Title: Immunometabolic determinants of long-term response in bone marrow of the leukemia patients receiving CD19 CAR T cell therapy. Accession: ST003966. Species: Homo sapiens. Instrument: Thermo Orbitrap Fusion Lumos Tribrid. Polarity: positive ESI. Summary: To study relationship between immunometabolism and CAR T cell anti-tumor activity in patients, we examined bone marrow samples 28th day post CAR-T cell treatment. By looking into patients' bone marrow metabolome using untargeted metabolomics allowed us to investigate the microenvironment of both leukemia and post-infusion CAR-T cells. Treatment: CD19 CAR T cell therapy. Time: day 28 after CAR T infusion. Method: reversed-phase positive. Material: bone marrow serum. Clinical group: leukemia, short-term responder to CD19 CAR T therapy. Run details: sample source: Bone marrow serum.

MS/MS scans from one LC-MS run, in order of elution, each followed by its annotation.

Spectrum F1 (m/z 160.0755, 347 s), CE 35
strong (>30%): 56.9420 72.9369 115.0539 [C9H7+ (CH3NO lost)] 117.0569 [C8H7N+•] 118.0647 [C8H8N+ (C2H2O lost)] 130.0646 [C9H8N+ (CH2O lost)] 132.0804 [C9H10N+ (CO lost)] 133.0838 160.0753 [C10H10NO+ precursor]
medium (5-30%): 55.9342 91.0539 [C7H7+ (C3H3NO lost)] 113.9633 116.0573 131.0681
Annotation: Ion formula C10H10NO+; adduct and structure open.
Structure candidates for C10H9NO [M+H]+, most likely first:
- Indole-3-acetaldehyde, O=CCc1c[nH]c2ccccc12 0.16
- other 0.84

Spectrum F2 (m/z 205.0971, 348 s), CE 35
strong (>30%): 118.0648 [C8H8N+ (C3H5NO2 lost)] 146.0598 [C9H8NO+ (C2H5NO lost)] 188.0704 [C11H10NO2+ (NH3 lost)]
medium (5-30%): 91.0540 [C7H7+] 115.0539 [C9H7+ (C2H6N2O2 lost)] 117.0570 117.0696 [C9H9+ (C2H4N2O2 lost)] 130.0648 [C9H8N+ (C2H5NO2 lost)] 132.0804 [C9H10N+ (C2H3NO2 lost)] 142.0649 [C10H8N+ (CH5NO2 lost)] 143.0726 144.0805 [C10H10N+ (CH3NO2 lost)] 159.0914 [C10H11N2+ (CH2O2 lost)]
weak (<5%): 74.0234 [C2H4NO2+]
Annotation: Ion formula C11H13N2O2+; adduct and structure open.

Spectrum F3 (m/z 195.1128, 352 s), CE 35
strong (>30%): 45.0333 [C2H5O+] 70.0648 [C4H8N+] 98.0597 [C5H8NO+ (C5H7NO lost)]
medium (5-30%): 89.0594 195.1122 [C10H15N2O2+ precursor]
weak (<5%): 42.0337 [C2H4N+] 138.0656
Annotation: C10H15N2O2+; most likely C10H14N2O2 as [M+H]+. No structure assigned.
Structure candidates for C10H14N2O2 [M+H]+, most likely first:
- O=C1C2CCCN2C(=O)C2CCCN12 0.46
- C=CCC1NC(=O)C2CCCN2C1=O 0.05
- other 0.49
